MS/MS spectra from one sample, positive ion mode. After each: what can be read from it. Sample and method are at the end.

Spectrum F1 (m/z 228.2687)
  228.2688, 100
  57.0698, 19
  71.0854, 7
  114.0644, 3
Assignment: Ion formula C15H34N+; adduct and structure open. Likely class: Organonitrogen compounds. Retention 698 s.
Peaks: 57.0698 C4H9+ | 71.0854 C5H11+ | 228.2688 C15H34N+ (precursor)

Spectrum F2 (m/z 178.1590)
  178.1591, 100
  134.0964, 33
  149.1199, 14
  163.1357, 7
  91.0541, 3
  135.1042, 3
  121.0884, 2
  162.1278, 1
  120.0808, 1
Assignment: C12H20N+; most likely C12H19N as [M+H]+. No structure assigned. Retention 857 s.
Peaks: 91.0541 C7H7+ loss of C5H13N | 120.0808 C8H10N+ loss of C4H10 | 134.0964 C9H12N+ loss of C3H8 | 149.1199 C10H15N+• | 162.1278 C11H16N+ loss of CH4 | 163.1357 C11H17N+• | 178.1591 C12H20N+ (precursor)

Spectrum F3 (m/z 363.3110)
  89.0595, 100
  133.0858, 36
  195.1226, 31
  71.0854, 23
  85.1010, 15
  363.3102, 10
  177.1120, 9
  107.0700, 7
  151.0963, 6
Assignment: Ion formula C20H43O5+; adduct and structure open. Likely class: Organooxygen compounds. Retention 748 s.
Peaks: 71.0854 C5H11+ | 85.1010 C6H13+ | 107.0700 C4H11O3+ | 151.0963 C6H15O4+ | 195.1226 C8H19O5+ | 363.3102 C20H43O5+ (precursor)

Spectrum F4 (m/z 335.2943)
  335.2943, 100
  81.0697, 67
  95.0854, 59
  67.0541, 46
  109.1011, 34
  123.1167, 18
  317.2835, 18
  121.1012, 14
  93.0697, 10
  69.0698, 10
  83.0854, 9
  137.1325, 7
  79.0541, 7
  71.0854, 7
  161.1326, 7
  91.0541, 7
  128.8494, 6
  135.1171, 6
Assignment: Ion formula C22H39O2+; adduct and structure open. Likely class: Fatty Acyls. Retention 756 s.
Peaks: 67.0541 C5H7+ | 69.0698 C5H9+ | 71.0854 C5H11+ | 79.0541 C6H7+ | 81.0697 C6H9+ | 83.0854 C6H11+ | 91.0541 C7H7+ | 93.0697 C7H9+ | 95.0854 C7H11+ | 109.1011 C8H13+ | 121.1012 C9H13+ | 123.1167 C9H15+ | 135.1171 C10H15+ | 137.1325 C10H17+ | 161.1326 C12H17+ | 317.2835 C22H37O+ loss of H2O | 335.2943 C22H39O2+ (precursor)

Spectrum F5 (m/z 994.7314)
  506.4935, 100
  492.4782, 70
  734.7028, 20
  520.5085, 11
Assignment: Unknown. Retention 853 s.

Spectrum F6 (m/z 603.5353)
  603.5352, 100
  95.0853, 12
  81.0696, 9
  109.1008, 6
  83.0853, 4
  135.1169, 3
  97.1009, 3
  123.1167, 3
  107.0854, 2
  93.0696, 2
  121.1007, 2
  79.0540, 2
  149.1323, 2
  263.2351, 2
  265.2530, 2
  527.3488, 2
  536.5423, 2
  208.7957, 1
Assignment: C39H71O4+; most likely C39H72O5 as [M+H-H2O]+. No structure assigned. Likely class: Glycerolipids. Retention 811 s.
Peaks: 79.0540 C6H7+ | 81.0696 C6H9+ | 83.0853 C6H11+ | 93.0696 C7H9+ | 95.0853 C7H11+ | 97.1009 C7H13+ | 107.0854 C8H11+ | 109.1008 C8H13+ | 121.1007 C9H13+ | 123.1167 C9H15+ | 135.1169 C10H15+ | 149.1323 C11H17+ | 265.2530 C18H33O+ | 603.5352 C39H71O4+ (precursor)

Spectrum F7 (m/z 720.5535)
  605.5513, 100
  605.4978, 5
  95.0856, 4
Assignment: Ion formula C39H79NO8P+; adduct and structure open. Likely class: Glycerophospholipids. Retention 800 s.
Peaks: 95.0856 C7H11+

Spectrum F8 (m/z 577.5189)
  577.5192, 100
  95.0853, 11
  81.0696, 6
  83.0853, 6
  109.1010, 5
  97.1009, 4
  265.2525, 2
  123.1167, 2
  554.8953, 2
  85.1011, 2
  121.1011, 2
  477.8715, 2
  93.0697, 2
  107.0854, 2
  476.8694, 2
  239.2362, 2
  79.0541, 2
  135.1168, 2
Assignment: Ion formula C37H69O4+; adduct and structure open. Likely class: Glycerolipids. Retention 807 s.
Peaks: 79.0541 C6H7+ | 81.0696 C6H9+ | 83.0853 C6H11+ | 85.1011 C6H13+ | 93.0697 C7H9+ | 95.0853 C7H11+ | 97.1009 C7H13+ | 107.0854 C8H11+ | 109.1010 C8H13+ | 121.1011 C9H13+ | 123.1167 C9H15+ | 135.1168 C10H15+ | 239.2362 C16H31O+ | 265.2525 C18H33O+ | 577.5192 C37H69O4+ (precursor)

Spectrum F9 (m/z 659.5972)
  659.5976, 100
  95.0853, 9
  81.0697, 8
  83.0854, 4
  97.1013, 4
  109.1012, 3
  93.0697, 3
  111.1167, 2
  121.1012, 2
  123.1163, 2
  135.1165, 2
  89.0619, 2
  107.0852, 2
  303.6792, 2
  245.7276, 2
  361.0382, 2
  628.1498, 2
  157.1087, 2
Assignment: Ion formula C43H79O4+; adduct and structure open. Likely class: Glycerolipids. Retention 817 s.
Peaks: 81.0697 C6H9+ | 83.0854 C6H11+ | 93.0697 C7H9+ | 95.0853 C7H11+ | 97.1013 C7H13+ | 107.0852 C8H11+ | 109.1012 C8H13+ | 111.1167 C8H15+ | 121.1012 C9H13+ | 123.1163 C9H15+ | 135.1165 C10H15+ | 659.5976 C43H79O4+ (precursor)

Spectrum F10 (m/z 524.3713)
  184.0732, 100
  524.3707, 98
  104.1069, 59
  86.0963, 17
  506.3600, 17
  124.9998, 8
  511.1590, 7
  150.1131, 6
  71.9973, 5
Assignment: [M+H]+ of LPC 18:0, C26H54NO7P (rule-based lipid annotation). Retention 746 s.
Peaks: 86.0963 C5H12N+ | 104.1069 C5H14NO+ | 124.9998 C2H6O4P+ | 150.1131 C6H16NO3+ | 184.0732 C5H15NO4P+ | 506.3600 C26H53NO6P+ loss of H2O | 524.3707 C26H55NO7P+ (precursor)

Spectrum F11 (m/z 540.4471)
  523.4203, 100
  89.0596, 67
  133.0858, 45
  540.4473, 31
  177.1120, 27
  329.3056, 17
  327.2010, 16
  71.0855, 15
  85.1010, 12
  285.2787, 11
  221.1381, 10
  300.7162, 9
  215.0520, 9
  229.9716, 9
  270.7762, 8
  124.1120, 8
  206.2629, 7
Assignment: C28H62NO8+; most likely C28H58O8 as [M+NH4]+. No structure assigned. Likely class: Organooxygen compounds. Retention 739 s.
Peaks: 71.0855 C5H11+ | 85.1010 C6H13+ | 285.2787 C18H37O2+ | 327.2010 C14H31O8+ | 523.4203 C28H59O8+ loss of NH3 | 540.4473 C28H62NO8+ (precursor)
Structure candidates for C28H58O8 [M+NH4]+, most likely first: CCCCCCCCCCCCCCOCCOCCOCCOCCOCCOCCOCCO 52% | none of these 48%

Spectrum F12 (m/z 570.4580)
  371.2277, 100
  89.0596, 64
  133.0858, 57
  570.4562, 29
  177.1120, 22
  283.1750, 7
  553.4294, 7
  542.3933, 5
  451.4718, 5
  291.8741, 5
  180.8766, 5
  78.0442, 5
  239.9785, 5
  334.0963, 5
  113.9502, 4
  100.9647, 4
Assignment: C29H64NO9+; most likely C29H60O9 as [M+NH4]+. No structure assigned. Retention 763 s.
Peaks: 89.0596 C4H9O2+ | 133.0858 C6H13O3+ | 177.1120 C8H17O4+ | 283.1750 C12H27O7+ | 371.2277 C16H35O9+ | 553.4294 C29H61O9+ loss of NH3 | 570.4562 C29H64NO9+ (precursor)
Structure candidates for C29H60O9 [M+NH4]+, most likely first: CCCCCCCCCCCC(C)OCCOCCOCCOCCOCCOCCOCCOCCO 23% | CCCCCCCCCCCCCOCCOCCOCCOCCOCCOCCOCCOCCO 6% | CCCCCCC(CCCCCC)OCCOCCOCCOCCOCCOCCOCCOCCO (in silico) 3% | none of these 68%

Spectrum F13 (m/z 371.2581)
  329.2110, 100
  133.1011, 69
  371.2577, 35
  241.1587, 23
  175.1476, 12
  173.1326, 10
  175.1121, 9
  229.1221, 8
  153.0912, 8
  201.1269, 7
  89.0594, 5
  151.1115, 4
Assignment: Ion formula C24H35O3+; adduct and structure open. Retention 733 s.
Peaks: 133.1011 C10H13+ | 151.1115 C10H15O+ | 153.0912 C9H13O2+ | 173.1326 C13H17+ | 175.1121 C12H15O+ | 175.1476 C13H19+ | 201.1269 C14H17O+ | 229.1221 C15H17O2+ | 241.1587 C17H21O+ | 329.2110 C21H29O3+ loss of C3H6 | 371.2577 C24H35O3+ (precursor)

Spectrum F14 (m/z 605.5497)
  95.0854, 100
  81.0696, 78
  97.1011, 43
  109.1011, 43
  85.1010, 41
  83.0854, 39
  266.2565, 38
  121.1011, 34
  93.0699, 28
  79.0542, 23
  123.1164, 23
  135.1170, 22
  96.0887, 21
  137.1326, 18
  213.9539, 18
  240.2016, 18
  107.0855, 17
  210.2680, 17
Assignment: Ion formula C39H73O4+; adduct and structure open. Likely class: Glycerolipids. Retention 795 s.
Peaks: 79.0542 C6H7+ | 81.0696 C6H9+ | 83.0854 C6H11+ | 85.1010 C6H13+ | 93.0699 C7H9+ | 95.0854 C7H11+ | 97.1011 C7H13+ | 107.0855 C8H11+ | 109.1011 C8H13+ | 121.1011 C9H13+ | 123.1164 C9H15+ | 135.1170 C10H15+ | 137.1326 C10H17+

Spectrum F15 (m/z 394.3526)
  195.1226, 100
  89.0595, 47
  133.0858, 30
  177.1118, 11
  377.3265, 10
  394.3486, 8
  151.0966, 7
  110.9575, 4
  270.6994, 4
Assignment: C21H48NO5+; most likely C21H44O5 as [M+NH4]+. No structure assigned. Likely class: Organooxygen compounds. Retention 769 s.
Peaks: 151.0966 C6H15O4+ | 195.1226 C8H19O5+ | 377.3265 C21H45O5+ loss of NH3 | 394.3486 C21H48NO5+ (precursor)
Structure candidates for C21H44O5 [M+NH4]+, most likely first: 2-[2-[2-(2-tridecoxyethoxy)ethoxy]ethoxy]ethanol, CCCCCCCCCCCCCOCCOCCOCCOCCO 13% | 2-[2-[2-(2-tridecan-7-yloxyethoxy)ethoxy]ethoxy]ethanol, CCCCCCC(CCCCCC)OCCOCCOCCOCCO 6% | CCCCCCCCCCCC(C)OCCOCCOCCOCCO (in silico) 4% | none of these 77%

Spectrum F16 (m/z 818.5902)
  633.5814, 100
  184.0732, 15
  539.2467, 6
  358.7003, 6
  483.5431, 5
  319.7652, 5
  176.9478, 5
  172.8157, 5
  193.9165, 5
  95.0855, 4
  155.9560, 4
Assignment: Fragments are those of a phosphatidylserine. Mass fits PS 38:1, C44H84NO10P, as [M+H]+. Retention 789 s.
Peaks: 95.0855 C7H11+ | 633.5814 C41H77O4+

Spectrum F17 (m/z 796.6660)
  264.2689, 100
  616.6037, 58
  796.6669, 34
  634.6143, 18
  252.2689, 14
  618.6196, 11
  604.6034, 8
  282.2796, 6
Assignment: Fragments are those of a hexosylceramide. Mass fits HexCer 18:1;O2/23:1, C47H89NO8, as [M+H]+. Retention 834 s.
Peaks: 252.2689 C17H34N+ | 264.2689 C18H34N+ | 282.2796 C18H36NO+ | 604.6034 C40H78NO2+ | 616.6037 C41H78NO2+ | 634.6143 C41H80NO3+ | 796.6669 C47H90NO8+ (precursor)

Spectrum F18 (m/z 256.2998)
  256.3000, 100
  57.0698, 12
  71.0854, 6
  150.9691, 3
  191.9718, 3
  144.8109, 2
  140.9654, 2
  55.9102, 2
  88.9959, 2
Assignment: Ion formula C17H38N+; adduct and structure open. Likely class: Organonitrogen compounds. Retention 761 s.
Peaks: 57.0698 C4H9+ | 71.0854 C5H11+ | 256.3000 C17H38N+ (precursor)

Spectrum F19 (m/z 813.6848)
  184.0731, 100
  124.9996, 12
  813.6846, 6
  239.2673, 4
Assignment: SM 42:2;O2, C47H93N2O6P, [M+H]+; sphingomyelin by its class-specific fragments. Retention 839 s.
Peaks: 124.9996 C2H6O4P+ | 184.0731 C5H15NO4P+ | 813.6846 C47H94N2O6P+ (precursor)

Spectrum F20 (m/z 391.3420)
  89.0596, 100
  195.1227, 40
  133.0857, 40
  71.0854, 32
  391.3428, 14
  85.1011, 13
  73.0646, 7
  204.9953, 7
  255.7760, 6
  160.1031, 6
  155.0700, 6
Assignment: Ion formula C22H47O5+; adduct and structure open. Likely class: Organooxygen compounds. Retention 729 s.
Peaks: 71.0854 C5H11+ | 73.0646 C4H9O+ | 85.1011 C6H13+ | 195.1227 C8H19O5+ | 391.3428 C22H47O5+ (precursor)

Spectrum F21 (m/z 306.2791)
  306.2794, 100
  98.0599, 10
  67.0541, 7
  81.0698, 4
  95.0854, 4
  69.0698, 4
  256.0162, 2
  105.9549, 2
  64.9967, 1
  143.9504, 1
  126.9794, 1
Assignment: Ion formula C20H36NO+; adduct and structure open. Retention 849 s.
Peaks: 67.0541 C5H7+ | 69.0698 C5H9+ | 81.0698 C6H9+ | 95.0854 C7H11+ | 98.0599 C5H8NO+ | 306.2794 C20H36NO+ (precursor)

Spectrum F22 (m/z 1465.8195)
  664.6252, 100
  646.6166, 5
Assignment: Unknown. Retention 788 s.

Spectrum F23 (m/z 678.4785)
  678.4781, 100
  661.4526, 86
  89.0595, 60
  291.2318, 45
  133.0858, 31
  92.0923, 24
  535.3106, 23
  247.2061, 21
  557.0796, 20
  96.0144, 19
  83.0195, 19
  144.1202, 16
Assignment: C35H68NO11+; most likely C35H64O11 as [M+NH4]+. No structure assigned. Retention 722 s.
Peaks: 89.0595 C4H9O2+ | 133.0858 C6H13O3+ | 247.2061 C17H27O+ | 291.2318 C19H31O2+ | 535.3106 C26H47O11+ | 661.4526 C35H65O11+ loss of NH3 | 678.4781 C35H68NO11+ (precursor)
Structure candidates for C35H64O11 [M+NH4]+, most likely first: CCCCCCCCCc1ccc(OCCOCCOCCOCCOCCOCCOCCOCCOCCOCCO)cc1 49% | CCCCCCCCCc1ccccc1OCCOCCOCCOCCOCCOCCOCCOCCOCCOCCO 9% | CCC(C)CCC(CC)c1ccc(OCCOCCOCCOCCOCCOCCOCCOCCOCCOCCO)cc1 4% | CC(C)C(C)CC(C)(C)c1ccc(OCCOCCOCCOCCOCCOCCOCCOCCOCCOCCO)cc1 4% | none of these 34%

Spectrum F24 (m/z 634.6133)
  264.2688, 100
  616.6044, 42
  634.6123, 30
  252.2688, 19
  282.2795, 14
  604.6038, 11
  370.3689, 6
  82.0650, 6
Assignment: Fragments are those of a ceramide. Mass fits Cer 18:1;O2/23:1, C41H79NO3, as [M+H]+. Double-bond positions are not determined. Retention 832 s.
Peaks: 82.0650 C5H8N+ | 252.2688 C17H34N+ | 264.2688 C18H34N+ | 282.2795 C18H36NO+ | 634.6123 C41H80NO3+ (precursor)

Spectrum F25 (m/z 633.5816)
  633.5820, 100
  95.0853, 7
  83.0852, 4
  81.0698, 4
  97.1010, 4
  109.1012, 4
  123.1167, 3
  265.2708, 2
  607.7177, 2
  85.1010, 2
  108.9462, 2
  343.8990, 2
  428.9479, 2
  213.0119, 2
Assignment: Ion formula C41H77O4+; adduct and structure open. Likely class: Glycerolipids. Retention 827 s.
Peaks: 81.0698 C6H9+ | 83.0852 C6H11+ | 85.1010 C6H13+ | 95.0853 C7H11+ | 97.1010 C7H13+ | 109.1012 C8H13+ | 123.1167 C9H15+ | 633.5820 C41H77O4+ (precursor)

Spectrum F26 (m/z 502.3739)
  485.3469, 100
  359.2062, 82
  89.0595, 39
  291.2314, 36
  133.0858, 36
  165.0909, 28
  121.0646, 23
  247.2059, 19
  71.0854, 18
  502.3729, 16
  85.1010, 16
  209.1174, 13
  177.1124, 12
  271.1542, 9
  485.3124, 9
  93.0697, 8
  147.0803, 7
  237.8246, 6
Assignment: C27H52NO7+; most likely C27H48O7 as [M+NH4]+. No structure assigned. Likely class: Benzene and substituted derivatives. Retention 723 s.
Peaks: 71.0854 C5H11+ | 85.1010 C6H13+ | 93.0697 C7H9+ | 121.0646 C8H9O+ | 147.0803 C10H11O+ | 165.0909 C10H13O2+ | 209.1174 C12H17O3+ | 247.2059 C17H27O+ | 271.1542 C14H23O5+ | 359.2062 C18H31O7+ | 485.3469 C27H49O7+ loss of NH3 | 502.3729 C27H52NO7+ (precursor)
Structure candidates for C27H48O7 [M+NH4]+, most likely first: CCCCCCC(C)(C)c1ccc(OCCOCCOCCOCCOCCOCCO)cc1 13% | CCCCCCCCCc1ccc(OCCOCCOCCOCCOCCOCCO)cc1 12% | none of these 75%

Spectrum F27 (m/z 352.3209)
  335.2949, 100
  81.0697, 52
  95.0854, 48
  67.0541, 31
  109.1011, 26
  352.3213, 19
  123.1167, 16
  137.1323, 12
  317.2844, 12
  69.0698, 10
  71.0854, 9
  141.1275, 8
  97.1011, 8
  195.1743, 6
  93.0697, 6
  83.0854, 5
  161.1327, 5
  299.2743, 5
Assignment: Ion formula C22H42NO2+; adduct and structure open. Retention 754 s.
Peaks: 67.0541 C5H7+ | 69.0698 C5H9+ | 71.0854 C5H11+ | 81.0697 C6H9+ | 83.0854 C6H11+ | 93.0697 C7H9+ | 95.0854 C7H11+ | 97.1011 C7H13+ | 109.1011 C8H13+ | 123.1167 C9H15+ | 137.1323 C10H17+ | 141.1275 C9H17O+ | 161.1327 C12H17+ | 195.1743 C13H23O+ | 317.2844 C22H37O+ loss of H2O + NH3 | 335.2949 C22H39O2+ loss of NH3 | 352.3213 C22H42NO2+ (precursor)

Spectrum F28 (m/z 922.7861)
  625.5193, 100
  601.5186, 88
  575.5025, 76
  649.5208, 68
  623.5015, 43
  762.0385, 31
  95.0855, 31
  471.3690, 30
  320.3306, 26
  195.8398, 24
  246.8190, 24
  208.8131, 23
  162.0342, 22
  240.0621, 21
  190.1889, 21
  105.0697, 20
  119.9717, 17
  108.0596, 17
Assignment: Ion formula C59H104NO6+; adduct and structure open. Likely class: Glycerolipids. Retention 835 s.
Peaks: 95.0855 C7H11+ | 105.0697 C8H9+ | 240.0621 C11H12O6+• | 320.3306 C22H42N+ | 471.3690 C30H49NO3+• | 575.5025 C37H67O4+ | 601.5186 C39H69O4+ | 623.5015 C41H67O4+ | 625.5193 C41H69O4+

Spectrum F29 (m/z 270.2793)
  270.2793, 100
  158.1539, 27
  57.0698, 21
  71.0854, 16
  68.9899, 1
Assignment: C17H36NO+; most likely C17H35NO as [M+H]+. No structure assigned. Retention 783 s.
Peaks: 57.0698 C4H9+ | 71.0854 C5H11+ | 158.1539 C9H20NO+ | 270.2793 C17H36NO+ (precursor)
Structure candidates for C17H35NO [M+H]+, most likely first: N,N-bis(2-ethylhexyl)formamide, CCCCC(CC)CN(C=O)CC(CC)CCCC 28% | N,N-dioctylformamide, CCCCCCCCN(C=O)CCCCCCCC 6% | N-octylnonanamide, CCCCCCCCNC(=O)CCCCCCCC 4% | none of these 62%

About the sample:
Acquired on: Orbitrap Fusion Lumos
Run type: blank
Method: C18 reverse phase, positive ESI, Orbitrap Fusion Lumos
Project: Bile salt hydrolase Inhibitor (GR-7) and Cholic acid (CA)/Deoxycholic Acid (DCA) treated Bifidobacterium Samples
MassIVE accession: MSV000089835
